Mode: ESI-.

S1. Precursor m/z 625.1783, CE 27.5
400.101:100[C17H20O11-•] 625.177:95[precursor] 223.061:46[C11H11O5-] 100.017:40 179.072:39[C10H11O3-] 607.167:30[C28H31O15- loss of H2O] 207.066:24[C11H11O4-] 87.009:21[C3H3O3-] 153.056:21[C8H9O3-] 164.048:20[C9H8O3-•] 192.043:19[C10H8O4-•] 208.038:19[C10H8O5-•] 209.082:18[C11H13O4-] 179.036:17[C9H7O4-] 263.056:17[C13H11O6-] 177.019:15[C9H5O4-] 111.009:15[C5H3O3-] 191.054:15 138.033:14[C7H6O3-•] 130.028:14 193.014:14[C9H5O5-] 191.035:14[C10H7O4-] 489.140:13[C24H25O11- loss of C4H8O5] 71.014:12[C3H3O2-] 59.014:11[C2H3O2-] 68.998:11[C3HO2-] 194.058:11[C10H10O4-•] 264.063:11 545.168:11[C27H29O12- loss of CH4O4] 168.043:11[C8H8O4-•] 96.960:10 99.009:10[C4H3O3-] 161.025:10[C9H5O3-] 265.072:10[C13H13O6-] 125.025:10[C6H5O3-] 176.012:9
ID: Likely formula C28H34O16 ([M-H]-, ion C28H33O16-).

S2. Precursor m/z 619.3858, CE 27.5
619.385:100[precursor] 601.375:11[C35H53O8- loss of H2O] 59.014:7[C2H3O2-] 89.025:4[C3H5O3-] 71.014:4[C3H3O2-] 101.025:2[C4H5O3-] 131.035:2[C5H7O4-] 602.377:1 85.029:1[C4H5O2-] 71.050:1[C4H7O-] 72.993:1[C2HO3-] 575.397:1[C34H55O7- loss of CO2]
ID: Likely formula C35H56O9 ([M-H]-, ion C35H55O9-).

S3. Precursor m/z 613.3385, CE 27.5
613.338:100[precursor] 75.009:29[C2H3O3-] 85.030:12[C4H5O2-] 437.306:11[C29H41O3- loss of C6H8O6] 113.025:7[C5H5O3-] 71.014:5[C3H3O2-] 72.993:4[C2HO3-] 393.318:3[C28H41O-] 57.035:3[C3H5O-] 95.014:2[C5H3O2-] 435.289:2 99.009:2[C4H3O3-] 59.014:2[C2H3O2-] 87.009:2[C3H3O3-] 117.019:2[C4H5O4-] 116.012:1 469.293:1 55.019:1 175.025:1 83.014:1 115.003:1 157.014:1 495.312:1 595.331:1 112.017:1 391.299:1 438.309:1 129.019:1 425.307:1 69.034:1 73.029:1 56.931:1 97.030:1
ID: Likely formula C35H50O9 ([M-H]-, ion C35H49O9-).

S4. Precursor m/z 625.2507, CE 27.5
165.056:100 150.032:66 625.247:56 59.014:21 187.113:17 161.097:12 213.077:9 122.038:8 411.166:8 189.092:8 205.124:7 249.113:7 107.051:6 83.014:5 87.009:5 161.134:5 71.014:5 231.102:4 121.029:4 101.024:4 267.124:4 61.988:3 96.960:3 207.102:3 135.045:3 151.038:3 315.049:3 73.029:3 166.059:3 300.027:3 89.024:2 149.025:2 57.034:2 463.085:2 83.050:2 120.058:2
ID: Unassigned.

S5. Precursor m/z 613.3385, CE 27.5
613.338:100[precursor] 75.009:20[C2H3O3-] 85.030:11[C4H5O2-] 437.306:10[C29H41O3- loss of C6H8O6] 71.014:7[C3H3O2-] 117.020:6[C4H5O4-] 113.025:5[C5H5O3-] 72.993:4[C2HO3-] 435.291:3[C29H39O3- loss of C6H10O6] 57.035:2[C3H5O-] 99.009:2[C4H3O3-] 425.306:2 87.009:2[C3H3O3-] 59.014:2[C2H3O2-] 393.316:2[C28H41O-] 95.014:2[C5H3O2-] 112.017:1 391.302:1[C28H39O-] 469.298:1[C29H41O5- loss of C6H8O4] 115.003:1[C4H3O4-] 175.025:1[C6H7O6-] 89.025:1 116.011:1 595.327:1 55.019:1 157.014:1 389.284:1 451.319:1 129.019:1 438.309:1 73.030:1 83.050:1 375.268:1 495.314:1
ID: Likely formula C35H50O9 ([M-H]-, ion C35H49O9-).

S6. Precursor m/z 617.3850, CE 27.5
617.385:100[precursor] 163.040:67[C9H7O3-] 119.050:57[C8H7O-] 453.338:22[C30H45O3- loss of C9H8O3] 145.030:4[C9H5O2-] 117.035:4[C8H5O-] 454.342:2 164.044:2 132.058:2 120.054:1
ID: Ion formula C39H53O6-; adduct and structure open. Likely class: Prenol lipids.

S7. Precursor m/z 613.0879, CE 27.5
96.960:100[HO4S-] 353.088:10[C16H17O9-] 191.056:10[C7H11O6-] 59.014:6[C2H3O2-] 179.035:6[C9H7O4-] 135.045:5[C8H7O2-] 79.957:3 515.122:2
ID: Likely formula C25H26O16S ([M-H]-, ion C25H25O16S-). Likely class: Organooxygen compounds.

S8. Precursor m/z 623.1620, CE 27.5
315.051:100[C16H11O7-] 623.162:88[precursor] 271.025:62 299.020:43 300.028:36[C15H8O7-•] 243.030:36[C13H7O5-] 255.030:27 314.044:27[C16H10O7-•] 227.035:8[C13H7O4-] 199.040:8[C12H7O3-] 285.042:6[C15H9O6-] 151.004:6 270.017:5 272.030:5 257.046:4[C14H9O5-] 215.035:4[C12H7O4-] 242.022:4 316.054:4 244.037:3 183.045:2[C12H7O2-]
ID: Putatively isorhamnetin-3-O-rutinoside (C28H32O16, [M-H]-): COc1cc(-c2oc3cc(O)cc(O)c3c(=O)c2OC2OC(COC3OC(C)C(O)C(O)C3O)C(O)C(O)C2O)ccc1O The isomer COc1cc(-c2oc3cc(O)cc(O)c3c(=O)c2OCC2OC(OC3OC(C)C(O)C(O)C3O)C(O)C(O)C2O)ccc1O fits about as well.

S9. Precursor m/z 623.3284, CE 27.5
463.219:100[C21H35O11- loss of C8H16O3] 71.014:36[C3H3O2-] 59.014:32[C2H3O2-] 101.024:26[C4H5O3-] 161.046:15[C6H9O5-] 113.025:14[C5H5O3-] 85.030:13[C4H5O2-] 519.281:12[C25H43O11- loss of C4H8O3] 73.030:11[C3H5O2-] 159.103:10[C8H15O3-] 331.177:10[C16H27O7-] 191.056:9[C7H11O6-] 89.025:9[C3H5O3-] 99.009:8[C4H3O3-] 464.221:5 207.102:5[C12H15O3-] 83.014:5[C4H3O2-] 241.051:5[C14H9O4-] 159.030:4[C6H7O5-] 159.066:4[C7H11O4-] 225.112:4 537.294:4 57.034:4 61.988:3 135.045:3 97.030:3 271.097:3 95.014:3 96.960:3 173.046:3 233.067:3 87.009:3 161.025:3 171.066:3 389.161:2 563.272:2
ID: Tentative composition C29H51O14-.

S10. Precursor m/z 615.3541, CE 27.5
615.354:100[precursor] 75.009:24[C2H3O3-] 85.030:12[C4H5O2-] 113.024:6[C5H5O3-] 395.332:5[C28H43O-] 71.014:4[C3H3O2-] 439.322:4[C29H43O3- loss of C6H8O6] 59.014:3[C2H3O2-] 72.993:3[C2HO3-] 96.960:2 99.009:2[C4H3O3-] 571.365:2 95.014:2[C5H3O2-] 171.102:2 157.015:2[C6H5O5-] 393.317:2 152.996:1 78.959:1 112.017:1 83.014:1[C4H3O2-] 471.307:1 57.034:1[C3H5O-] 87.009:1[C3H3O3-] 115.004:1[C4H3O4-] 437.308:1 129.020:1[C5H5O4-] 147.018:1 301.819:1 374.990:1 408.731:1 61.988:1 242.240:1
ID: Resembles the [M-H]- spectrum of Monoglucuronylglycyrrhetinic acid (CC1(C(=O)O)CCC2(C)CCC3(C)C(=CC(=O)C4C5(C)CCC(OC6OC(C(=O)O)C(O)C(O)C6O)C(C)(C)C5CCC43C)C2C1, m/z 645.3644); the precursor differs by -CH2O. Formula C35H52O9, [M-H]-. The link is tentative.

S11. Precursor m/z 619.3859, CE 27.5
619.385:100[precursor] 59.014:13[C2H3O2-] 89.025:7[C3H5O3-] 601.375:7[C35H53O8- loss of H2O] 71.014:6[C3H3O2-] 101.024:3[C4H5O3-] 131.035:2[C5H7O4-] 85.029:2[C4H5O2-] 72.993:1[C2HO3-] 149.046:1[C5H9O5-] 602.380:1 61.988:1 113.024:1[C5H5O3-] 589.376:1[C34H53O8- loss of CH2O] 73.030:1 96.960:1
ID: Likely formula C35H56O9 ([M-H]-, ion C35H55O9-).

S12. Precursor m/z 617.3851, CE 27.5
617.385:100[precursor] 163.040:66[C9H7O3-] 119.050:56[C8H7O-] 453.338:23[C30H45O3- loss of C9H8O3] 145.030:5[C9H5O2-] 117.035:3[C8H5O-] 454.342:2 164.043:1
ID: Ion formula C39H53O6-; adduct and structure open. Likely class: Prenol lipids.

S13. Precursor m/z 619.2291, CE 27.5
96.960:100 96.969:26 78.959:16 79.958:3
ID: Not annotated.

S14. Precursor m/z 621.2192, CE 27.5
417.156:100[C22H25O8-] 181.051:66[C9H9O4-] 166.027:56[C8H6O4-•] 151.004:19 387.109:15[C20H19O8-] 96.960:9 137.025:8[C7H5O3-] 402.133:7 418.159:7 59.014:3 109.030:3 167.034:3 177.020:3 61.988:2 151.040:2 123.009:2
ID: Likely formula C30H38O14 ([M-H]-, ion C30H37O14-). Likely class: Lignan glycosides.
Structure candidates for C30H38O14 [M-H]-, most likely first: COc1cc(C2OCC3C(c4cc(OC)c(OC5OC(COC(C)=O)C(O)C(O)C5O)c(OC)c4)OCC23)cc(OC)c1O (0.26); none of these (0.74)

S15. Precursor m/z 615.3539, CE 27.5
615.354:100[precursor] 75.009:25[C2H3O3-] 439.322:17[C29H43O3- loss of C6H8O6] 85.030:12[C4H5O2-] 113.025:6[C5H5O3-] 437.305:3 71.014:3[C3H3O2-] 72.993:3[C2HO3-] 57.034:3[C3H5O-] 471.312:2 95.014:2[C5H3O2-] 493.334:2[C32H45O4- loss of C3H6O5] 87.009:2[C3H3O3-] 597.347:1 59.014:1[C2H3O2-] 99.009:1[C4H3O3-] 440.326:1 112.017:1 115.003:1[C4H3O4-] 497.329:1 157.014:1[C6H5O5-] 175.025:1 55.019:1[C3H3O-] 116.011:1 129.019:1[C5H5O4-] 539.339:1[C33H47O6- loss of C2H4O3] 73.030:1[C3H5O2-] 83.014:1[C4H3O2-] 117.019:1[C4H5O4-] 423.332:1 68.998:1[C3HO2-] 89.025:1[C3H5O3-] 111.009:1[C5H3O3-]
ID: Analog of Calenduloside E (CC1(C)CCC2(C(=O)O)CCC3(C)C(=CCC4C5(C)CCC(OC6OC(C(=O)O)C(O)C(O)C6O)C(C)(C)C5CCC43C)C2C1); mass difference -16.0313, -CH4. That gives C35H52O9 ([M-H]-). The scaffold is a hypothesis.

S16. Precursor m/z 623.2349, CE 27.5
134.038:100[C8H6O2-•] 149.061:96[C9H9O2-] 623.236:88[precursor] 151.040:84[C8H7O3-] 136.017:75[C7H4O3-•] 59.014:25[C2H3O2-] 373.114:23 411.165:13 211.061:13[C10H11O5-] 449.276:10 563.212:10 187.113:9[C13H15O-] 96.960:8 193.050:7 161.097:7[C11H13O-] 189.093:7[C12H13O2-] 71.014:7[C3H3O2-] 101.025:6[C4H5O3-] 135.046:6[C8H7O2-] 249.113:6[C14H17O4-] 87.009:5[C3H3O3-] 205.124:5[C13H17O2-] 223.134:4[C13H19O3-] 287.224:4[C16H31O4-] 83.014:4 605.225:4 61.988:4 173.046:4 73.030:4 267.124:4 231.103:3 207.103:3 85.030:3 113.025:3 137.025:3 161.134:3
ID: Likely formula C30H40O14 ([M-H]-, ion C30H39O14-).

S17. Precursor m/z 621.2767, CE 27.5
59.014:100[C2H3O2-] 517.267:35[C25H41O11- loss of C3H4O4] 101.024:22[C4H5O3-] 71.014:18[C3H3O2-] 191.056:13[C7H11O6-] 535.276:11[C25H43O12- loss of C3H2O3] 85.030:9[C4H5O2-] 113.025:8[C5H5O3-] 96.960:8 73.030:7[C3H5O2-] 161.046:6[C6H9O5-] 89.024:5[C3H5O3-] 98.956:5 173.045:4[C7H9O5-] 577.284:4 99.009:3 87.009:2 78.959:2 577.366:2
ID: Likely formula C28H46O15 ([M-H]-, ion C28H45O15-).

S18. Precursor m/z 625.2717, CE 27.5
209.118:100[C12H17O3-] 397.135:32[C15H25O12-] 59.014:26[C2H3O2-] 415.146:19[C15H27O13-] 71.014:19[C3H3O2-] 227.129:19[C12H19O4-] 89.025:18[C3H5O3-] 101.025:17[C4H5O3-] 113.025:9[C5H5O3-] 191.056:9[C7H11O6-] 544.272:7 207.067:7[C11H11O4-] 85.030:7[C4H5O2-] 83.050:7[C5H7O-] 73.030:5[C3H5O2-] 161.045:5[C6H9O5-] 235.082:5[C9H15O7-] 87.009:5[C3H3O3-] 544.773:4 119.035:4[C4H7O4-] 125.025:4[C6H5O3-] 163.113:4[C11H15O-] 210.123:4 403.140:4 83.014:3 192.043:3 255.103:3 96.960:3 179.056:3 81.035:3 193.050:3 143.035:3 99.009:2 165.129:2 463.220:2 281.066:2
ID: Likely formula C27H46O16 ([M-H]-, ion C27H45O16-).

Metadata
Study organism: Ilex latifolia
MS platform: Q Exactive
Dataset: Reference metabolome of Ilex latifolia, several tissues, redundant spectra removed
